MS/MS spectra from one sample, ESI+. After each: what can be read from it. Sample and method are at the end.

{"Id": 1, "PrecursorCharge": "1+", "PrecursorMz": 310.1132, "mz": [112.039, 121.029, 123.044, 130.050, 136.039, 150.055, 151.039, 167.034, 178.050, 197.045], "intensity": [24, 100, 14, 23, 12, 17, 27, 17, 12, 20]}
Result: Likely formula C11H19NO9 ([M+H]+, ion C11H20NO9+). Class: Organooxygen compounds. Estimated probability 0.98. Elutes at 46 s.
Assigned peaks: 112.039 C5H6NO2+; 121.029 C7H5O2+; 123.044 C7H7O2+; 130.050 C5H8NO3+; 136.039 C7H6NO2+; 150.055 C8H8NO2+; 151.039 C8H7O3+; 167.034 C8H7O4+; 178.050 C9H8NO3+; 197.045 C9H9O5+
Structure candidates for C11H19NO9 [M+H]+, most likely first: N-acetylneuraminate, CC(=O)NC1C(O)CC(O)(C(=O)O)OC1C(O)C(O)CO, p=0.30; Aceneuramic acid, CC(=O)NC(C(O)CC(=O)C(=O)O)C(O)C(O)C(O)CO, p=0.10; CC(=O)NC1C(O)CC(O)(C(=O)O)OC(C(O)CO)C1O, p=0.04; CC(=O)NC1C(O)CC2(OC1C(O)C(O)CO)OC2(O)O, p=0.04; CC(=O)NC(C(O)C(O)CO)C1OC(O)(C(=O)O)CC1O, p=0.04; something else, p=0.48

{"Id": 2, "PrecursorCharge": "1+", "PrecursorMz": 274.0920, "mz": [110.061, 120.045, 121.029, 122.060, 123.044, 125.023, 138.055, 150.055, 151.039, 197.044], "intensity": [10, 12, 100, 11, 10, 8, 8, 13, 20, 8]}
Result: Ion formula C11H16NO7+; adduct and structure open. Class: Organooxygen compounds. Estimated probability 1.00. Elutes at 46 s.
Assigned peaks: 110.061 C6H8NO+; 120.045 C7H6NO+; 121.029 C7H5O2+; 122.060 C7H8NO+; 123.044 C7H7O2+; 125.023 C6H5O3+; 138.055 C7H8NO2+; 150.055 C8H8NO2+; 151.039 C8H7O3+; 197.044 C9H9O5+

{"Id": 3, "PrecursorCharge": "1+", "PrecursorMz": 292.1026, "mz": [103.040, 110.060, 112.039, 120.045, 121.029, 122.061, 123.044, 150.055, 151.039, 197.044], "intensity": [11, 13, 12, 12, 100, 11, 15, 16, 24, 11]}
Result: Ion formula C11H18NO8+; adduct and structure open. Estimated probability 1.00. Elutes at 46 s.
Assigned peaks: 103.040 C4H7O3+; 110.060 C6H8NO+; 112.039 C5H6NO2+; 120.045 C7H6NO+; 121.029 C7H5O2+; 122.061 C7H8NO+; 123.044 C7H7O2+; 150.055 C8H8NO2+; 151.039 C8H7O3+; 197.044 C9H9O5+

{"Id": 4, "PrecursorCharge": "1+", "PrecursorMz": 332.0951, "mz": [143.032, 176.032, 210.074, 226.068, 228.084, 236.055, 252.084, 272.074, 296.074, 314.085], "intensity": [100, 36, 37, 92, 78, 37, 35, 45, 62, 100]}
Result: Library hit: N-acetylneuraminate; C11H19NO9; [M+Na]+; OC1(C(=O)O)CC(O)C(NC(C)=O)C(C(O)C(O)CO)O1. Belongs to Organooxygen compounds. Elutes at 46 s.
Assigned peaks: 143.032 C4H8NaO4+; 210.074 C8H13NNaO4+; 226.068 C8H13NNaO5+; 228.084 C8H15NNaO5+; 236.055 C11H10NO5+; 252.084 C10H15NNaO5+; 272.074 C9H15NNaO7+; 314.085 C11H17NNaO8+

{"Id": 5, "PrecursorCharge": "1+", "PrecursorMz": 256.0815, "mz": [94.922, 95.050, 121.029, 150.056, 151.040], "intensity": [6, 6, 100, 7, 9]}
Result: Ion formula C11H14NO6+; adduct and structure open. Estimated probability 0.95. Elutes at 48 s.
Assigned peaks: 95.050 C6H7O+; 121.029 C7H5O2+; 150.056 C8H8NO2+; 151.040 C8H7O3+

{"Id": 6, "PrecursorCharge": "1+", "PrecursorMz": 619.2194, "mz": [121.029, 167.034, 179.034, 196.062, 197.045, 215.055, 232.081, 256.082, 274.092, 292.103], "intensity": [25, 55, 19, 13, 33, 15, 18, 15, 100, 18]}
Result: Ion formula C22H39N2O18+; adduct and structure open. Estimated probability 0.97. Elutes at 49 s.
Assigned peaks: 121.029 C7H5O2+; 167.034 C8H7O4+; 179.034 C9H7O4+; 197.045 C9H9O5+; 215.055 C9H11O6+; 232.081 C9H14NO6+; 256.082 C11H14NO6+; 274.092 C11H16NO7+; 292.103 C11H18NO8+
Structure candidates for C11H19NO9 [2M+H]+, most likely first: N-acetylneuraminate, CC(=O)NC1C(O)CC(O)(C(=O)O)OC1C(O)C(O)CO, p=0.30; Aceneuramic acid, CC(=O)NC(C(O)CC(=O)C(=O)O)C(O)C(O)C(O)CO, p=0.23; CC(=O)NC1C(O)CC(O)(C(=O)O)OC(C(O)CO)C1O, p=0.11; something else, p=0.36

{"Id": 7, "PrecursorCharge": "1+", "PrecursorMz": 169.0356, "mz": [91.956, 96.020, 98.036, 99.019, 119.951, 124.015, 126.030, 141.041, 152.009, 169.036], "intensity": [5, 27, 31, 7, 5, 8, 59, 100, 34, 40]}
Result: Level 2: Uric acid | C5H4N4O3 | [M+H]+ | c12[nH]c(=O)[nH]c1[nH]c(=O)[nH]c2=O. Compound class: Imidazopyrimidines. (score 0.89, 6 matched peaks). Elutes at 95 s.
Assigned peaks: 96.020 C3H2N3O+; 98.036 C3H4N3O+; 124.015 C4H2N3O2+; 126.030 C4H4N3O2+; 141.041 C4H5N4O2+; 169.036 C5H5N4O3+ precursor

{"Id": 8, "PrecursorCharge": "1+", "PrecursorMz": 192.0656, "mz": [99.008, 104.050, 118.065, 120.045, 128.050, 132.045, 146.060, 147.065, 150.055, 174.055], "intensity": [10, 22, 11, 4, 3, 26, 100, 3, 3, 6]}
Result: Ion formula C10H10NO3+; adduct and structure open. Estimated probability 1.00. Elutes at 248 s.
Assigned peaks: 99.008 C4H3O3+; 104.050 C7H6N+; 118.065 C8H8N+; 120.045 C7H6NO+; 132.045 C8H6NO+; 146.060 C9H8NO+; 174.055 C10H8NO2+

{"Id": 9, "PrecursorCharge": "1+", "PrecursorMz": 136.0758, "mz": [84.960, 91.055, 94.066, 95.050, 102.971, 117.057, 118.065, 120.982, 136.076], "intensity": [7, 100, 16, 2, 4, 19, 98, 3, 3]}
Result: Ion formula C8H10NO+; adduct and structure open. Class: Organooxygen compounds. Possibly formed in the source. Estimated probability 1.00. Elutes at 249 s.
Assigned peaks: 91.055 C7H7+; 94.066 C6H8N+; 117.057 C8H7N+•; 118.065 C8H8N+; 136.076 C8H10NO+ precursor

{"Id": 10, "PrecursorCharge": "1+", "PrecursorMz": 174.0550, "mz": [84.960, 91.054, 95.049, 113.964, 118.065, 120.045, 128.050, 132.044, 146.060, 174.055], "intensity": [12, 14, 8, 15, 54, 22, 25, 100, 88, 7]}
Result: Ion formula C10H8NO2+; adduct and structure open. Possibly formed in the source. Estimated probability 1.00. Elutes at 249 s.
Assigned peaks: 91.054 C7H7+; 118.065 C8H8N+; 120.045 C7H6NO+; 128.050 C9H6N+; 132.044 C8H6NO+; 146.060 C9H8NO+; 174.055 C10H8NO2+ precursor

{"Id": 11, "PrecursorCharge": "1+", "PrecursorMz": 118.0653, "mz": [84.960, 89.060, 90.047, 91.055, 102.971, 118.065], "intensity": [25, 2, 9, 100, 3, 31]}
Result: Ion formula C8H8N+; adduct and structure open. Estimated probability 1.00. Elutes at 249 s.
Assigned peaks: 91.055 C7H7+; 118.065 C8H8N+ precursor

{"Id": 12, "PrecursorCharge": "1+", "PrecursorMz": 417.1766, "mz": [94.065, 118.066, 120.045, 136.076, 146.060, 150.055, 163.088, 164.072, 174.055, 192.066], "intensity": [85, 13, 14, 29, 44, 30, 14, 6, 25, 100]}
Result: Ion formula C20H25N4O6+; adduct and structure open. Class: Organooxygen compounds. Estimated probability 1.00. Elutes at 250 s.
Assigned peaks: 94.065 C6H8N+; 118.066 C8H8N+; 120.045 C7H6NO+; 136.076 C8H10NO+; 146.060 C9H8NO+; 150.055 C8H8NO2+; 164.072 C9H10NO2+; 174.055 C10H8NO2+; 192.066 C10H10NO3+
Structure candidates for C10H12N2O3 [2M+H]+, most likely first: Kynurenine, Nc1ccccc1C(=O)CC(N)C(=O)O, p=0.30; 3-amino-4-(2-aminophenyl)-4-oxobutanoic acid, Nc1ccccc1C(=O)C(N)CC(=O)O, p=0.04; something else, p=0.66

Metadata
MS platform: Thermo Fusion
Run type: standard
Material: metabolite standards
Project: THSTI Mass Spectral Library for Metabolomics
Keywords: metabolomics, standards
MassIVE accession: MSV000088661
